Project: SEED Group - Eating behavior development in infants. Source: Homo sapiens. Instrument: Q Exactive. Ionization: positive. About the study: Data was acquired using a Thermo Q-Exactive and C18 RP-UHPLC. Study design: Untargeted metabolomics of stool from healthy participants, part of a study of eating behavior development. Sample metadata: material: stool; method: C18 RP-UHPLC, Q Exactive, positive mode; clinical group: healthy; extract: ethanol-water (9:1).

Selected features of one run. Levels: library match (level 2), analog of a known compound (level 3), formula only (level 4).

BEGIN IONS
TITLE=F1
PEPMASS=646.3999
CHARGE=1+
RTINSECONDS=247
87.0440 3
89.0596 28 C4H9O2+
97.1011 6 C7H13+
99.0439 2
107.0854 2
125.0960 7 C8H13O+
133.0858 16
177.1123 3
197.1169 3
215.1278 100 C11H19O4+
216.1310 4
241.1436 2
259.1535 16 C13H23O5+
303.1793 10 C15H27O6+
347.2062 4 C17H31O7+
END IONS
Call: Likely formula C29H56O14 ([M+NH4]+, ion C29H60NO14+).
Structure candidates for C29H56O14 [M+NH4]+, most likely first: O=C(O)CCCCCCCC(=O)OCCOCCOCCOCCOCCOCCOCCOCCOCCOCCO (in silico) (16%); not listed (84%)

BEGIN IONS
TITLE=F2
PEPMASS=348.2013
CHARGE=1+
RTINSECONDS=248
67.0544 5 C5H7+
79.0543 7 C6H7+
81.0699 18 C6H9+
84.0809 6
85.0283 13 C4H5O2+
86.0964 9
91.0541 15 C7H7+
93.0698 100 C7H9+
95.0855 7 C7H11+
105.0698 15 C8H9+
107.0855 15 C8H11+
109.1013 10 C8H13+
124.0751 5
130.0497 6
133.1011 69
151.1117 60 C10H15O+
211.1327 49 C12H19O3+
271.1533 8 C14H23O5+ (loss of C2H7NO2)
END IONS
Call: The ion is C16H30NO7+.

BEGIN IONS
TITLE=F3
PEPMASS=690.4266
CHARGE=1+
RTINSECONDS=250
55.0546 2
67.0545 2
79.0543 3
87.0440 4 C4H7O2+
89.0596 34 C4H9O2+
97.1011 6 C7H13+
99.0440 3
107.0853 2
125.0959 7 C8H13O+
133.0858 18
177.1120 4
197.1167 3
215.1277 100 C11H19O4+
216.1313 5
241.1432 3
259.1534 17 C13H23O5+
303.1791 12 C15H27O6+
347.2063 4 C17H31O7+
END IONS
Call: Likely formula C31H60O15 ([M+NH4]+, ion C31H64NO15+).
Structure candidates for C31H60O15 [M+NH4]+, most likely first: O=C(O)CCCCCCCC(=O)OCCOCCOCCOCCOCCOCCOCCOCCOCCOCCOCCO (in silico) (20%); not listed (80%)

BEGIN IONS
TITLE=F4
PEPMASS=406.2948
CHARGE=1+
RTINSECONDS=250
95.0854 19 C7H11+
107.0854 23 C8H11+
149.0960 100 C10H13O+
157.1012 20 C12H13+
159.1168 23 C12H15+
199.1479 19 C15H19+
209.1327 19 C16H17+
227.1433 26
235.1480 20
253.1584 21
301.2149 20 C20H29O2+
317.2258 36 C24H29+ (loss of H11NO4)
335.2363 86 C24H31O+ (loss of H9NO3)
353.2473 91 C24H33O2+ (loss of 2 H2O + NH3)
370.2753 40
371.2572 38 C24H35O3+ (loss of H2O + NH3)
388.2867 24
406.2954 79 C24H40NO4+ (precursor)
END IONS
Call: The ion is C24H40NO4+. Likely class: Steroids and steroid derivatives.

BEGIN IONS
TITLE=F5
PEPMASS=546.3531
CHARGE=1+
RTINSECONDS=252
81.0700 2
85.0284 9
89.0597 5
95.0603 3 C5H7N2+
107.0854 3 C8H11+
110.0712 70 C5H8N3+
121.1013 2 C9H13+
130.0498 3
133.0860 3
156.0768 100 C6H10N3O2+
157.0810 2
319.2409 3 C24H31+
337.2521 5 C24H33O+
446.3156 2 C29H40N3O+
492.3218 9 C30H42N3O3+ (loss of 3 H2O)
510.3320 9 C30H44N3O4+ (loss of 2 H2O)
528.3430 8 C30H46N3O5+ (loss of H2O)
546.3539 36 C30H48N3O6+ (precursor)
END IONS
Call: Level 2: His-CA | C30H47N3O6 | [M+H]+ | CC(CCC(=O)NC(Cc1c[nH]cn1)C(=O)O)C1CCC2C3C(O)CC4CC(O)CCC4(C)C3CC(O)C12C The spectrum does not separate it from His-bMCA (CC(CCC(=O)NC(Cc1c[nH]cn1)C(=O)O)C1CCC2C3C(O)C(O)C4CC(O)CCC4(C)C3CCC12C).

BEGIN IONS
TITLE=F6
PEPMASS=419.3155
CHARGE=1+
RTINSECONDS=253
81.0699 20 C6H9+
93.0698 29 C7H9+
95.0855 31 C7H11+
105.0698 38 C8H9+
107.0854 26 C8H11+
119.0854 23 C9H11+
121.1011 34 C9H13+
133.1010 17
135.1167 23 C10H15+
145.1011 59 C11H13+
147.1166 16 C11H15+
159.1168 17 C12H15+
163.1116 100 C11H15O+
223.1326 63 C13H19O3+
283.1533 86
365.2836 32 C26H37O+ (loss of 3 H2O)
383.2944 46 C26H39O2+ (loss of 2 H2O)
401.3047 24 C26H41O3+ (loss of H2O)
END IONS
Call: The ion is C26H43O4+.

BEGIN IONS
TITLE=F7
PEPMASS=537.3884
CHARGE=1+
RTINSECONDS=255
84.0808 91 C5H10N+
89.0596 30
128.0704 14 C6H10NO2+
129.0658 12
129.1020 49 C6H13N2O+
130.0498 20
130.0861 56 C6H12NO2+
133.0857 16
147.0762 21
147.1126 39 C6H15N2O2+
209.1322 16 C16H17+
227.1432 13 C16H19O+
319.2416 21
337.2520 38
483.3650 23
501.3724 17
519.3801 16 C30H51N2O5+ (loss of H2O)
537.3896 100 C30H53N2O6+ (precursor)
END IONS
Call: [M+H]+ of C30H52N2O6. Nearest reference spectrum Lys-CA, C1(O)CC2CC(O)CCC2(C)C2CC(O)C3(C)C(C(C)CCC(=O)NC(CCCCN)C(=O)O)CCC3C12; the fit is partial, so an isomer is as likely. The spectrum does not separate it from Lys-bMCA (CC(CCC(=O)NC(CCCCN)C(=O)O)C1CCC2C3C(O)C(O)C4CC(O)CCC4(C)C3CCC12C).

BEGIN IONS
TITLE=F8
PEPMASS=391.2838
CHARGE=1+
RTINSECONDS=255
81.0699 8
95.0854 11 C7H11+
105.0697 10 C8H9+
107.0853 11 C8H11+
109.1010 8 C8H13+
133.1010 8
145.1010 13 C11H13+
147.1166 10 C11H15+
159.1166 13 C12H15+
173.1322 11 C13H17+
199.1477 10 C15H19+
213.1635 13 C16H21+
301.1537 8
319.2414 15 C24H31+ (loss of H8O4)
337.2518 32 C24H33O+ (loss of 3 H2O)
355.2628 100 C24H35O2+ (loss of 2 H2O)
356.2661 13
373.2733 14 C24H37O3+ (loss of H2O)
END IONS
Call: Level 2: cholic acid | C24H40O5 | [M+H-H2O]+ | OC1CC2CC(O)CCC2(C)C2CC(O)C3(C)C(C(C)CCC(=O)O)CCC3C12 Ambiguous: 3a,4b,7a-trihydroxy-5b-cholanoic acid (CC(CCC(=O)O)C1CCC2C3C(O)CC4C(O)C(O)CCC4(C)C3CCC12C) fits too. (Steroids and steroid derivatives)
